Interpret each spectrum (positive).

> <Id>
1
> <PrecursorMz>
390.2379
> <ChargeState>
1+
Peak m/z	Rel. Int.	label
263.1747	100	C15H23N2O2+
84.0808	61	C5H10N+
134.0962	50	C9H12N+
128.0703	50	C6H10NO2+
346.2483	38	C20H32N3O2+ (CO2 lost)
275.1743	31	C16H23N2O2+
390.2376	29	precursor
277.1905	19	C16H25N2O2+
100.0756	18	C5H10NO+
136.1119	16	C9H14N+
121.1010	13	C9H13+
249.1594	12	C14H21N2O2+
98.0963	12	C6H12N+
205.1693	11	C13H21N2+
97.1011	10	C7H13+
182.1171	9	C10H16NO2+
318.2174	9	C18H28N3O2+ (C3H4O2 lost)
93.0698	8	C7H9+
139.1116	8	C9H15O+
135.1165	8	C10H15+
107.0851	7	C8H11+
247.1446	7
81.0698	7	C6H9+
319.2268	6	C20H31O3+ (CHN3O lost)
95.0853	6	C7H11+
91.0541	6	C7H7+
189.1383	6	C12H17N2+
109.1012	6	C8H13+
Result: The ion is C21H32N3O4+. RT 197 s.

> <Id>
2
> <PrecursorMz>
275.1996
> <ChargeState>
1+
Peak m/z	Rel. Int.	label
275.1997	100	precursor
133.1009	45	C10H13+
105.0696	35	C8H9+
119.0853	31	C9H11+
147.1165	26	C11H15+
91.0540	21	C7H7+
81.0698	16	C6H9+
145.1009	15	C11H13+
107.0853	14	C8H11+
93.0697	14	C7H9+
257.1891	13	C18H25O+ (H2O lost)
131.0853	11	C10H11+
79.0542	11	C6H7+
159.1164	10	C12H15+
95.0853	10	C7H11+
161.1321	8	C12H17+
121.1009	8	C9H13+
163.1114	7	C11H15O+
149.0957	7	C10H13O+
239.1793	7	C18H23+ (2 H2O lost)
117.0696	7	C9H9+
109.1009	7	C8H13+
173.1321	6	C13H17+
135.1164	5	C10H15+
171.1166	4	C13H15+
83.0856	4	C6H11+
229.1945	4	C17H25+ (CH2O2 lost)
135.0802	4	C9H11O+
Result: The ion is C18H27O2+. Likely class: Fatty Acyls. Possibly formed in the source. RT 198 s.

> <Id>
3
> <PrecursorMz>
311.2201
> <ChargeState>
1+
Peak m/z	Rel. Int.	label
311.2177	100	precursor
275.1997	79	C18H27O2+ (2 H2O lost)
81.0699	40	C6H9+
133.1010	35	C10H13+
121.1010	26	C9H13+
119.0856	26	C9H11+
109.1010	25	C8H13+
105.0699	25	C8H9+
95.0853	24	C7H11+
93.0698	22	C7H9+
91.0541	20	C7H7+
107.0854	19	C8H11+
147.1166	18	C11H15+
79.0542	17	C6H7+
131.0854	15	C10H11+
293.2108	14	C18H29O3+ (H2O lost)
145.1009	13	C11H13+
149.0959	12	C10H13O+
257.1894	7	C18H25O+ (3 H2O lost)
83.0855	7	C6H11+
125.0960	6	C8H13O+
161.1326	6	C12H17+
117.0697	6	C9H9+
97.0647	6	C6H9O+
173.1176	6
135.1160	6	C10H15+
159.1160	6	C12H15+
121.0643	5
Result: C18H32O5, seen as [M+H-H2O]+: FA 18:2;O3. Belongs to fatty acid. RT 199 s.

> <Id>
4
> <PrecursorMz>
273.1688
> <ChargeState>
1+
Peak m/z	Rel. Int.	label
163.1114	100	C11H15O+
191.1061	54	C12H15O2+ (C2H10O3 lost)
181.1218	40	C11H17O2+ (C3H8O3 lost)
227.1273	38	C12H19O4+ (C2H6O lost)
107.0852	33	C8H11+
145.1008	30	C11H13+
121.1009	30	C9H13+
209.1168	26	C12H17O3+ (C2H8O2 lost)
93.0697	23	C7H9+
135.0800	22	C9H11O+
135.1164	17	C10H15+
95.0489	16	C6H7O+
105.0696	13	C8H9+
153.0907	11	C9H13O2+
119.0852	11	C9H11+
81.0698	10	C6H9+
183.1010	9	C10H15O3+ (C4H10O2 lost)
149.0957	8	C10H13O+
255.1585	8	C14H23O4+ (H2O lost)
147.1164	8	C11H15+
109.0646	7	C7H9O+
237.1481	6	C14H21O3+ (2 H2O lost)
155.1063	5	C9H15O2+
121.0645	5	C8H9O+
101.0594	5	C5H9O2+
199.1324	5	C11H19O3+ (C3H6O2 lost)
173.0957	4	C12H13O+
209.1514	4
Result: Ion C14H25O5+, likely [M+H]+ of C14H24O5; structure open. RT 206 s.

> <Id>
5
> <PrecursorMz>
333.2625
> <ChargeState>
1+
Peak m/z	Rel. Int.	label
279.2312	100	C18H31O2+ (3 H2O lost)
95.0854	71	C7H11+
81.0699	69	C6H9+
109.1010	53	C8H13+
261.2212	38	C18H29O+ (H8O4 lost)
121.1012	35	C9H13+
123.1166	32	C9H15+
93.0697	24	C7H9+
135.1165	21	C10H15+
107.0853	20	C8H11+
243.2110	18	C18H27+ (H10O5 lost)
135.0025	17
161.1325	14	C12H17+
147.1161	13	C11H15+
137.1315	13	C10H17+
133.1009	13	C10H13+
83.0854	13	C6H11+
97.1008	12	C7H13+
159.1169	12	C12H15+
149.1328	12	C11H17+
187.1483	11
79.0542	7	C6H7+
131.0854	7	C10H11+
297.2423	7	C18H33O3+ (2 H2O lost)
145.1006	7	C11H13+
163.1483	7	C12H19+
173.1322	7	C13H17+
119.0853	6	C9H11+
Result: Ion C18H37O5+, likely [M+H]+ of C18H36O5; structure open. Likely class: Fatty Acyls. RT 207 s.

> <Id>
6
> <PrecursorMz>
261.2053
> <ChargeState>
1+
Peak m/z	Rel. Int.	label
161.1322	100	C12H17+
95.0853	69	C7H11+
179.1426	65	C12H19O+ (C2H10O3 lost)
81.0699	48	C6H9+
119.0854	29	C9H11+
133.1009	26	C10H13+
97.0646	21	C6H9O+
197.1530	21	C12H21O2+ (C2H8O2 lost)
105.0696	17	C8H9+
135.1167	17	C10H15+
137.1321	17	C10H17+
93.0698	13	C7H9+
121.1010	13	C9H13+
243.1949	12	C14H27O3+ (H2O lost)
85.0647	11	C5H9O+
109.1011	10	C8H13+
91.0540	10	C7H7+
99.0802	10	C6H11O+
83.0856	7	C6H11+
107.0852	7	C8H11+
79.0542	7	C6H7+
97.1011	6	C7H13+
101.0594	3
111.0798	3
123.0805	3
151.1480	3
109.0648	2
137.0955	2
Result: Ion C14H29O4+, likely [M+H]+ of C14H28O4; structure open. RT 213 s.
Candidates for C14H28O4 [M+H]+, with the chance of each: ethyl 3,12-dihydroxydodecanoate, CCOC(=O)CC(O)CCCCCCCCCO, p=0.11; CCOC(=O)CCCCCCCCCC(O)CO (in silico), p=0.09; not listed, p=0.80

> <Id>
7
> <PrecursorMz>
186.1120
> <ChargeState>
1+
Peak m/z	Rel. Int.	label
112.0755	100	C6H10NO+ (C3H6O2 lost)
186.1122	41	precursor
140.0704	17	C7H10NO2+ (C2H6O lost)
140.1066	11	C8H14NO+ (CH2O2 lost)
144.1018	8	C7H14NO2+ (C2H2O lost)
85.0283	8	C4H5O2+
126.0910	6	C7H12NO+ (C2H4O2 lost)
84.9595	6
84.0806	6	C5H10N+
114.0548	5	C5H8NO2+ (C4H8O lost)
168.1014	4	C9H14NO2+ (H2O lost)
140.1433	4
98.0600	4
126.0546	3
128.0705	3
116.0704	2
84.0441	1
Result: The ion is C9H16NO3+. RT 241 s.

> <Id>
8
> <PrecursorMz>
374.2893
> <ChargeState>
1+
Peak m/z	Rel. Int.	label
173.1170	100	C9H17O3+
109.1010	76	C8H13+
275.1996	51	C18H27O2+ (C2H13NO3 lost)
107.0852	45	C8H11+
201.1480	44	C11H21O3+
155.1063	39	C9H15O2+
81.0698	32	C6H9+
125.0958	30	C8H13O+
95.0853	24	C7H11+
93.0697	24	C7H9+
133.1009	22	C10H13+
97.1010	22	C7H13+
119.0853	20	C9H11+
159.1164	19	C12H15+
79.0542	18	C6H7+
149.1321	18	C11H17+
217.1431	17	C11H21O4+
83.0855	17	C6H11+
195.1375	16	C12H19O2+
105.0697	15	C8H9+
135.1165	15	C10H15+
121.1009	15	C9H13+
147.1166	14	C11H15+
145.1008	14	C11H13+
257.1890	13	C18H25O+
149.0958	12	C10H13O+
131.0853	11	C10H11+
321.2415	11	C20H33O3+ (2 H2O + NH3 lost)
Result: The ion is C20H40NO5+. RT 250 s.

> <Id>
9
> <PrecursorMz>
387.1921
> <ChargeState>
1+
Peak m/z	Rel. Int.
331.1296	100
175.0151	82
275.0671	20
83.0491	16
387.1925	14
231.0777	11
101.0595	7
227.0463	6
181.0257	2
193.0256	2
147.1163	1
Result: Unknown. RT 263 s.

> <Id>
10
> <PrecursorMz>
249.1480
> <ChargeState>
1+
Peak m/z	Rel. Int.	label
249.1481	100	precursor
189.1271	52	C13H17O+ (C2H4O2 lost)
203.1428	19	C14H19O+ (CH2O2 lost)
171.1165	14	C13H15+ (C2H6O3 lost)
115.0388	12	C5H7O3+
135.1166	10	C10H15+
231.1375	10	C15H19O2+ (H2O lost)
133.1010	7	C10H13+
185.1322	7	C14H17+ (CH2O2 + H2O lost)
93.0698	6	C7H9+
119.0853	6	C9H11+
87.0440	6	C4H7O2+
107.0854	5	C8H11+
147.0802	5	C10H11O+
161.0959	5	C11H13O+ (C4H8O2 lost)
81.0699	4	C6H9+
161.1325	4	C12H17+ (C3H4O3 lost)
147.1170	3	C11H15+
157.1008	3	C12H13+ (C3H8O3 lost)
131.0851	3	C10H11+
145.1007	3	C11H13+
149.0957	2
105.0698	2
213.1269	1
193.0850	1
121.1008	1
159.1164	1
79.0543	1
Result: The ion is C15H21O3+. RT 270 s.

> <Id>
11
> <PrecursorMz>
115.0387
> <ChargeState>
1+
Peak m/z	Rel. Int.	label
87.0440	100	C4H7O2+ (CO lost)
115.0388	54	precursor
91.9994	3
88.0390	2
80.0344	2
97.0283	1
Result: The ion is C5H7O3+. RT 307 s.

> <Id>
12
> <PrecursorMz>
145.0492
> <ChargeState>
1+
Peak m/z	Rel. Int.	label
99.0439	100	C5H7O2+ (CH2O2 lost)
121.9659	41
99.0631	26
127.0387	25	C6H7O3+ (H2O lost)
145.0497	23	precursor
100.1119	18
81.0144	10
85.0284	8	C4H5O2+ (C2H4O2 lost)
81.0335	7	C5H5O+ (CH2O2 + H2O lost)
90.0194	7
98.0599	5
99.0996	5
100.0755	3
103.9554	3
128.0704	2
101.0232	1
100.0392	1
86.0600	1
Result: The ion is C6H9O4+. RT 308 s.

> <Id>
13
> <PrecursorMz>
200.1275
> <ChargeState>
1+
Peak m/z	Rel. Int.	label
200.1276	100	precursor
182.1172	19	C10H16NO2+ (H2O lost)
126.0911	15	C7H12NO+ (C3H6O2 lost)
84.0807	6	C5H10N+
146.9612	5
128.9506	4
111.0438	4	C6H7O2+ (C4H11NO lost)
152.1065	3	C9H14NO+ (CH4O2 lost)
98.0598	3	C5H8NO+
153.9560	3
135.9450	2
154.0858	2	C8H12NO2+ (C2H6O lost)
156.1016	2	C8H14NO2+ (C2H4O lost)
158.9610	2
81.0334	2	C5H5O+
83.0491	2	C5H7O+
154.1221	2	C9H16NO+ (CH2O2 lost)
114.0913	1	C6H12NO+ (C4H6O2 lost)
112.0750	1	C6H10NO+ (C4H8O2 lost)
129.0546	1	C6H9O3+ (C4H9N lost)
125.9606	1
90.9764	1
176.9715	1
110.0964	1	C7H12N+ (C3H6O3 lost)
85.0282	1
88.9684	1
100.0753	1
131.0334	1
Result: The ion is C10H18NO3+. RT 310 s.

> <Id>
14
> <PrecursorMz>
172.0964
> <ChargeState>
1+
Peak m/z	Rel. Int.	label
98.0599	100	C5H8NO+ (C3H6O2 lost)
126.0911	12	C7H12NO+ (CH2O2 lost)
172.0965	10	precursor
126.0549	6	C6H8NO2+ (C2H6O lost)
154.1220	4
148.9769	4
112.0754	3
144.1016	2
85.0282	2
126.1278	1
Result: Ion C8H14NO3+, likely [M+H]+ of C8H13NO3; structure open. RT 318 s.

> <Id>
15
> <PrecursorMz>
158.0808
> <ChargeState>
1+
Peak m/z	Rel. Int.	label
112.0755	100	C6H10NO+ (CH2O2 lost)
116.0704	40	C5H10NO2+ (C2H2O lost)
158.0809	19	precursor
84.0806	10	C5H10N+ (C2H2O3 lost)
84.0443	8	C4H6NO+ (C3H6O2 lost)
140.0704	6
128.1065	6
102.0911	6	C5H12NO+ (C2O2 lost)
98.0598	6	C5H8NO+ (C2H4O2 lost)
130.0861	4	C6H12NO2+ (CO lost)
140.1068	3
117.0737	2
87.0439	1
98.0962	1
Result: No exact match. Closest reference: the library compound, CCC(NC(C)C(=O)O)C(=O)O ([M+H]+ 176.0917), shifted by -18.0106 (-H2O). That gives C7H12NO3+. The formula is firmer than the structure. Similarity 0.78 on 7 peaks. RT 375 s.

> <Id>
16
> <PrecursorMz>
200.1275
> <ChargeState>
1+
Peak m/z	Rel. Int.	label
200.1277	100	precursor
182.1172	17	C10H16NO2+ (H2O lost)
126.0910	12	C7H12NO+ (C3H6O2 lost)
90.9765	8
84.0808	6	C5H10N+
152.1068	4	C9H14NO+ (CH4O2 lost)
111.0439	3	C6H7O2+ (C4H11NO lost)
81.0335	3	C5H5O+
156.1017	2	C8H14NO2+ (C2H4O lost)
98.0597	2	C5H8NO+
83.0491	2	C5H7O+
129.0543	2	C6H9O3+ (C4H9N lost)
114.0912	2	C6H12NO+ (C4H6O2 lost)
110.0961	1	C7H12N+ (C3H6O3 lost)
146.9609	1
154.1225	1
154.0855	1
Result: The ion is C10H18NO3+. RT 385 s.

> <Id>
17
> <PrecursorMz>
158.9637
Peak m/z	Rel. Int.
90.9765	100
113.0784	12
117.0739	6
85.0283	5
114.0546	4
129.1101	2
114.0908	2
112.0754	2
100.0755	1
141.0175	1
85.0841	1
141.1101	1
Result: No confident match or formula. RT 397 s.

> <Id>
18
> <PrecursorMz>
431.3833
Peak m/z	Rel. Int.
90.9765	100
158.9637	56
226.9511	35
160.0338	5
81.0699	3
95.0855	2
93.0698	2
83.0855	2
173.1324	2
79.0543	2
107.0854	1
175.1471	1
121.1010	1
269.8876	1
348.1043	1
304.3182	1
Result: No annotation. RT 398 s.

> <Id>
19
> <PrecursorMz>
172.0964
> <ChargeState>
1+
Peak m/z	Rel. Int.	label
98.0599	100	C5H8NO+ (C3H6O2 lost)
126.0911	28	C7H12NO+ (CH2O2 lost)
154.1224	17
172.0965	13	precursor
126.0546	8	C6H8NO2+ (C2H6O lost)
112.0754	4	C6H10NO+ (C2H4O2 lost)
126.1273	3
144.1014	3
128.1068	2
98.0962	1
154.0860	1
84.0807	1
85.0645	1
Result: Ion C8H14NO3+, likely [M+H]+ of C8H13NO3; structure open. RT 399 s.

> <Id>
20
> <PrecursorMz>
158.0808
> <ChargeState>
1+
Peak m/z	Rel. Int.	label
112.0754	100	C6H10NO+ (CH2O2 lost)
116.0703	38	C5H10NO2+ (C2H2O lost)
158.0808	19	precursor
84.0808	15	C5H10N+ (C2H2O3 lost)
128.1066	15
84.0444	8	C4H6NO+ (C3H6O2 lost)
140.0705	7
140.1068	6
102.0910	6	C5H12NO+ (C2O2 lost)
98.0599	6	C5H8NO+ (C2H4O2 lost)
117.0738	4
130.0861	4	C6H12NO2+ (CO lost)
87.0439	1
98.0963	1
112.1117	1
Result: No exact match. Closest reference: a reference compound, CCC(NC(C)C(=O)O)C(=O)O ([M+H]+ 176.0917), shifted by -18.0106 (-H2O). Ion formula C7H12NO3+. The formula is firmer than the structure. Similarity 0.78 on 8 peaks. RT 408 s.

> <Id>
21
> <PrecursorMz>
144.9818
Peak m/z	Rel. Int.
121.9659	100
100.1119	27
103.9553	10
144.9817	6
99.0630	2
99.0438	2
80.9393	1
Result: Unassigned. RT 420 s.

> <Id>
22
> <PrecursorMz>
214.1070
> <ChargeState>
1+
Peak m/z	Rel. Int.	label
214.1071	100	precursor
196.0965	37	C10H14NO3+ (H2O lost)
82.0651	11	C5H8N+
154.0859	8	C8H12NO2+ (C2H4O2 lost)
128.0703	7	C6H10NO2+ (C4H6O2 lost)
112.0755	6	C6H10NO+
168.1016	5	C9H14NO2+ (CH2O2 lost)
98.0599	4	C5H8NO+
100.0754	3	C5H10NO+
100.1119	3	C6H14N+
126.0908	1
110.0596	1
144.0649	1
178.0854	1
169.1700	1
126.0546	1
152.1062	1
84.0808	1
150.0913	1
156.0648	1
85.0282	1
149.9400	1
Result: Ion C10H16NO4+, likely [M+H]+ of C10H15NO4; structure open. RT 421 s.

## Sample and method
Instrument: Q Exactive
Method: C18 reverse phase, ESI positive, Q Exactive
Extract: methanol-water (1:1)
Material: wine stain extract
Run type: standard
Data set: phase2 1000 teeth
